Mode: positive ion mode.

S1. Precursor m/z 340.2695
strong (>30%): 59.0496 [C3H7O+]
medium (5-30%): 57.0340 [C3H5O+] 73.0651 [C4H9O+] 90.9768 117.0911 [C6H13O2+] 175.1330 [C9H19O3+] 323.2429 [C16H35O6+ (NH3 lost)]
weak (<5%): 60.0478 63.9651 91.0152 95.1198 106.9159 118.0943 132.9456 326.3381
Call: Ion C16H38NO6+, likely [M+NH4]+ of C16H34O6; structure open. (p = 0.98). Retention time: 3.4 min.
Ranked candidates for C16H34O6 [M+NH4]+: COCC(C)OCC(C)OCC(C)OCC(C)OCC(C)O: 0.10 | COC(C)COC(C)COC(C)COC(C)COC(C)CO: 0.10 | none of these: 0.80

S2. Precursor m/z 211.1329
strong (>30%): 123.0805 [C8H11O+ (C4H8O2 lost)] 126.1277 151.1118 [C10H15O+ (C2H4O2 lost)] 153.0911 [C9H13O2+ (C3H6O lost)] 167.1543 211.1330 [C12H19O3+ precursor]
medium (5-30%): 71.0493 [C4H7O+] 80.9480 81.0700 [C6H9+] 82.9452 89.0599 93.0701 [C7H9+] 96.0809 97.0649 [C6H9O+] 100.1121 109.1011 [C8H13+] 111.0440 [C6H7O2+] 121.1011 [C9H13+ (C3H6O3 lost)] 125.0961 [C8H13O+ (C4H6O2 lost)] 137.0961 [C9H13O+ (C3H6O2 lost)] 139.1229 141.1386 147.1170 [C11H15+ (CH2O2 + H2O lost)] 149.1328 [C11H17+ (CH2O3 lost)] 193.1225 [C12H17O2+ (H2O lost)] 194.0813 194.1175 195.1380
Call: Ion formula C12H19O3+; adduct and structure open. (p = 0.99). Retention time: 3.5 min.
Ranked candidates for C12H18O3 [M+H]+: 2,2,4,6,6-pentamethyl-7,7a-dihydro-1,3-benzodioxol-5-one, CC1=C2OC(C)(C)OC2CC(C)(C)C1=O: 0.04 | 1-(2,2-dimethyl-1,3-dioxolan-4-yl)hept-2-yn-1-one, CCCCC#CC(=O)C1COC(C)(C)O1: 0.04 | 3-pentyl-4-propylfuran-2,5-dione, CCCCCC1=C(CCC)C(=O)OC1=O: 0.04 | none of these: 0.88

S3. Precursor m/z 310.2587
strong (>30%): 59.0497 [C3H7O+]
medium (5-30%): 57.0339 [C3H5O+] 108.0444 117.0911 [C6H13O2+] 156.0114 156.0771 175.1331
weak (<5%): 73.0624 77.9110 101.0962 293.2326
Call: Ion C15H36NO5+, likely [M+NH4]+ of C15H32O5; structure open. Likely class: Organooxygen compounds. (p = 0.99). Retention time: 3.8 min.
Ranked candidates for C15H32O5 [M+NH4]+: CC(O)COC(C)COC(C)COC(C)COC(C)C: 0.26 | 2-[2-[2-(2-propoxypropoxy)propoxy]propoxy]propan-1-ol, CCCOC(C)COC(C)COC(C)COC(C)CO (in silico): 0.08 | CCCOCC(C)OCC(C)OCC(C)OCC(C)O: 0.07 | CC(C)OC(C)COC(C)COC(C)COC(C)CO: 0.05 | none of these: 0.54

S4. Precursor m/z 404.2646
strong (>30%): 111.0806 [C7H11O+] 143.0704 [C7H11O3+] 167.1068 [C10H15O2+] 185.1173 [C10H17O3+] 203.1274 [C10H19O4+]
medium (5-30%): 51.0336 65.9491 67.0546 [C5H7+] 69.0338 [C4H5O+] 90.9770 93.0699 [C7H9+] 97.0649 121.1013 [C9H13+] 125.0598 [C7H9O2+] 144.0735 168.1102 173.9476 181.1727 186.1207 299.8607 353.3662
Call: Neutral formula C20H34O7 ([M+NH4]+); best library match 2-[5-[2-[2-[5-(2-hydroxypropyl)oxolan-2-yl]propanoyloxy]propyl]oxolan-2-yl]propanoic acid, SMILES CC(O)CC1CCC(C(C)C(=O)OC(C)CC2CCC(C(C)C(=O)O)O2)O1. Class: Carboxylic acids and derivatives. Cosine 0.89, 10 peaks. Retention time: 3.9 min.

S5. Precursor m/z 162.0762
strong (>30%): 73.0287 [C3H5O2+ (C3H7NO2 lost)] 116.0707 [C5H10NO2+ (CH2O2 lost)]
medium (5-30%): 60.0449 [C2H6NO+] 70.0655 [C4H8N+ (C2H4O4 lost)] 72.0447 [C3H6NO+ (C3H6O3 lost)] 74.0603 85.0286 [C4H5O2+ (C2H7NO2 lost)] 88.0758 [C4H10NO+ (C2H2O3 lost)] 96.0445 [C5H6NO+ (CH6O3 lost)] 99.0441 [C5H7O2+ (CH5NO2 lost)] 134.0813 144.0657 [C6H10NO3+ (H2O lost)] 162.0758 [C6H12NO4+ precursor]
weak (<5%): 51.0601 58.0533 61.0289 74.0320 84.0446 [C4H6NO+ (C2H6O3 lost)] 84.9597 86.0238 91.0389 98.0601 [C5H8NO+ (CH2O2 + H2O lost)] 98.8742 125.9785
Call: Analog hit: 5-aminolevulinic acid | NCC(=O)CCC(=O)O | [M+H]+ | delta +30.0106 | +CH2O. Formula C6H11NO4, [M+H]+. The link is tentative. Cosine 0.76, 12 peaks. Retention time: 4.4 min.

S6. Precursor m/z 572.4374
strong (>30%): 59.0497 [C3H7O+]
medium (5-30%): 57.0341 [C3H5O+] 73.0651 [C4H9O+] 117.0911 [C6H13O2+] 183.8376 187.8327 193.2100 256.8728 293.1665 307.1710 335.0882
weak (<5%): 57.0246 111.1029
Call: Ion C28H62NO10+, likely [M+NH4]+ of C28H58O10; structure open. Likely class: Organooxygen compounds. (p = 0.92). Retention time: 4.5 min.
Ranked candidates for C28H58O10 [M+NH4]+: COC(C)COC(C)COC(C)COC(C)COC(C)COC(C)COC(C)COC(C)COC(C)CO: 0.30 | COCC(C)OCC(C)OCC(C)OCC(C)OCC(C)OCC(C)OCC(C)OCC(C)OCC(C)O: 0.27 | none of these: 0.43

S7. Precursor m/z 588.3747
strong (>30%): 121.1012 [C9H13+] 143.0704 [C7H11O3+] 167.1067 [C10H15O2+] 185.1173 [C10H17O3+]
medium (5-30%): 69.0338 [C4H5O+] 83.0856 [C6H11+] 93.0700 [C7H9+] 111.0805 [C7H11O+] 125.0595 [C7H9O2+] 149.0961 [C10H13O+] 168.1102 186.1208 203.1279 [C10H19O4+] 369.2279 [C20H33O6+]
weak (<5%): 67.0546 [C5H7+] 94.0733 112.0840 122.1047 139.1116 143.0758 174.1263 185.8382 351.2158 370.7200 434.9529 447.9569 516.2380 543.1657
Call: Ion C30H54NO10+, likely [M+NH4]+ of C30H50O10; structure open. Likely class: Carboxylic acids and derivatives. (p = 0.98). Retention time: 4.8 min.
Ranked candidates for C30H50O10 [M+NH4]+: CC(O)CC1CCC(C(C)C(=O)OC(C)CC2CCC(C(C)C(=O)OC(C)CC3CCC(C(C)C(=O)O)O3)O2)O1 (in silico): 0.22 | none of these: 0.78

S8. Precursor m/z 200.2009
strong (>30%): 128.1435 [C8H18N+ (C4H8O lost)] 200.2009 [C12H26NO+ precursor]
medium (5-30%): 131.9744
weak (<5%): 57.0704 [C4H9+] 69.0701 [C5H9+] 83.0856 [C6H11+] 86.0966 [C5H12N+] 95.0856 [C7H11+] 115.9789 128.9508 155.1177 159.9689 167.1077 170.1779 184.1333 193.8968 196.8241
Call: Ion formula C12H26NO+; adduct and structure open. (p = 0.98). Retention time: 4.9 min.

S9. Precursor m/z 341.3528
strong (>30%): 296.2950 [C19H38NO+ (C2H7N lost)] 341.3530 [C21H45N2O+ precursor]
medium (5-30%): 80.9480 90.9766 297.2978
weak (<5%): 67.0546 69.0939 81.0699 265.9488 302.8350
Call: Ion C21H45N2O+, likely [M+H]+ of C21H44N2O; structure open. Likely class: Fatty Acyls. (p = 0.91). Retention time: 5.0 min.
Ranked candidates for C21H44N2O [M+H]+: N-[3-(dimethylamino)propyl]hexadecanamide, CCCCCCCCCCCCCCCC(=O)NCCCN(C)C: 0.45 | N-[2-(dimethylamino)ethyl]heptadecanamide, CCCCCCCCCCCCCCCCC(=O)NCCN(C)C: 0.08 | none of these: 0.47

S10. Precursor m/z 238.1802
strong (>30%): 57.0704 [C4H9+] 165.0912 [C10H13O2+ (C4H11N lost)]
medium (5-30%): 89.0598 90.9767 137.0596 [C8H9O2+] 151.0753 [C9H11O2+ (C5H13N lost)] 167.1544 220.0974 221.1537 [C14H21O2+ (NH3 lost)]
weak (<5%): 58.0738 105.0335 [C7H5O+] 133.0861 161.1997 166.0944
Call: Ion formula C14H24NO2+; adduct and structure open. (p = 1.00). Retention time: 5.1 min.

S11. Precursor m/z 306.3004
strong (>30%): 89.0598 107.0704 [C4H11O3+]
medium (5-30%): 90.9767 91.8927 108.0736
weak (<5%): 71.0858 91.8901 102.0624 113.9829 172.0771 236.8613 291.2058 299.1018
Call: Ion formula C17H40NO3+; adduct and structure open. Another ion of the same compound would help confirm this. (p = 0.97). Retention time: 6.1 min.

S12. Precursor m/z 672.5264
strong (>30%): 89.0598 [C4H9O2+] 133.0860 [C6H13O3+]
medium (5-30%): 87.0441 [C4H7O2+] 177.1122 [C8H17O4+]
weak (<5%): 59.0496 90.0633 94.0418 131.0701 134.0894 221.1381 285.9741 459.2792 460.5172
Call: Ion C34H74NO11+, likely [M+NH4]+ of C34H70O11; structure open. Likely class: Organooxygen compounds. (p = 0.91). Retention time: 6.3 min.
Ranked candidates for C34H70O11 [M+NH4]+: CCCCCCCCCCCCCCOCCOCCOCCOCCOCCOCCOCCOCCOCCOCCO: 0.28 | CCCCCCCCCCCCC(C)OCCOCCOCCOCCOCCOCCOCCOCCOCCOCCO (in silico): 0.05 | none of these: 0.67

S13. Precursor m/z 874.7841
strong (>30%): 55.0548 [C4H7+] 57.0704 [C4H9+] 67.0546 [C5H7+] 69.0702 [C5H9+] 71.0859 [C5H11+] 81.0701 [C6H9+] 83.0857 [C6H11+] 95.0856 [C7H11+] 97.1013 [C7H13+] 109.1012 [C8H13+] 123.1170 [C9H15+] 135.1167 [C10H15+]
medium (5-30%): 79.0544 [C6H7+] 82.0734 85.1014 [C6H13+] 93.0700 [C7H9+] 107.0856 [C8H11+] 111.1170 [C8H15+] 121.1011 [C9H13+] 137.1327 [C10H17+] 146.9817 149.1327 [C11H17+] 263.2369 [C18H31O+] 265.2521 [C18H33O+] 306.3535 313.2738 [C19H37O3+] 575.5035 [C37H67O4+] 577.5192 [C37H69O4+]
Call: Ion formula C55H104NO6+; adduct and structure open. Likely class: Glycerolipids. (p = 0.93). Retention time: 6.4 min.

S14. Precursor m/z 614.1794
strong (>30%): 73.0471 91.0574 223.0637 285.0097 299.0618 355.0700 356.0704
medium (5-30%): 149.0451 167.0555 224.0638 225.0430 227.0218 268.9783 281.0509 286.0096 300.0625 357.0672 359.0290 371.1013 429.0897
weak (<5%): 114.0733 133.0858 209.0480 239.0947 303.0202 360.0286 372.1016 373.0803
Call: No confident match or formula. Retention time: 7.0 min.

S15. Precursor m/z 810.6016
strong (>30%): 184.0734 [C5H15NO4P+]
medium (5-30%): 86.0966 [C5H12N+] 124.9999 [C2H6O4P+] 264.2689 [C18H34N+]
weak (<5%): 60.0812 95.0855 185.0767 265.2724
Call: PC 38:4, C46H84NO8P, [M+H]+; phosphatidylcholine by its class-specific fragments. Retention time: 7.3 min.

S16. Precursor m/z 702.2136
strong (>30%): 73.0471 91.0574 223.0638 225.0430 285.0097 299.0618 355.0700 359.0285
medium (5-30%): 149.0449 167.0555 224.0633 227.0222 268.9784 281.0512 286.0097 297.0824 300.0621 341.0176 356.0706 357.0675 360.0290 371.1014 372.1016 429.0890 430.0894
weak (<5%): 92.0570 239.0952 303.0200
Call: Unknown. Retention time: 7.4 min.

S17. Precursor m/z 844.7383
strong (>30%): 57.0704 [C4H9+] 67.0546 [C5H7+] 69.0702 [C5H9+] 71.0859 [C5H11+] 81.0701 [C6H9+] 83.0857 [C6H11+] 95.0856 [C7H11+] 109.1013 [C8H13+]
medium (5-30%): 55.0548 [C4H7+] 79.0544 [C6H7+] 85.1013 [C6H13+] 91.0543 [C7H7+] 93.0700 [C7H9+] 97.1012 [C7H13+] 107.0856 [C8H11+] 111.1169 [C8H15+] 119.0856 [C9H11+] 121.1012 [C9H13+] 123.1169 [C9H15+] 133.1012 [C10H13+] 135.1170 [C10H15+] 137.1328 [C10H17+] 147.1167 [C11H15+] 149.1324 [C11H17+] 161.1326 [C12H17+] 163.1482 [C12H19+] 547.4733 [C35H63O4+] 548.4753
Call: Ion formula C51H99NNaO6+; adduct and structure open. Another ion of the same compound would help confirm this. (p = 0.91). Retention time: 7.5 min.

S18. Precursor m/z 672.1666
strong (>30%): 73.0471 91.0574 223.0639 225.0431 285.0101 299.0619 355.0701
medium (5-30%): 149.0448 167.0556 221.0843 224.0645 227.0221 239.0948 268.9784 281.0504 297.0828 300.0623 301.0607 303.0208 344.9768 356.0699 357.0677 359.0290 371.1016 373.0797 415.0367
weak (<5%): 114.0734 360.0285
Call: Not annotated. Retention time: 7.7 min.

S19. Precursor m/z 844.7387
strong (>30%): 57.0704 [C4H9+] 67.0546 [C5H7+] 69.0703 [C5H9+] 81.0701 [C6H9+] 83.0857 [C6H11+] 93.0700 [C7H9+] 95.0856 [C7H11+] 109.1013 [C8H13+] 121.1013 [C9H13+] 547.4715
medium (5-30%): 55.0548 [C4H7+] 71.0859 [C5H11+] 79.0544 [C6H7+] 85.1014 [C6H13+] 91.0543 [C7H7+] 97.1012 [C7H13+] 105.0701 [C8H9+] 107.0855 [C8H11+] 111.1170 [C8H15+] 119.0857 [C9H11+] 123.1168 [C9H15+] 135.1169 [C10H15+] 137.1328 [C10H17+] 147.1170 [C11H15+] 149.1326 [C11H17+] 161.1326 [C12H17+] 548.4745 549.4868
Call: Ion formula C51H99NNaO6+; adduct and structure open. Another ion of the same compound would help confirm this. (p = 0.92). Retention time: 7.8 min.

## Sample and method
Mass spectrometer: Q Exactive
Run details: method: solvent blank; run type: blank
Accession: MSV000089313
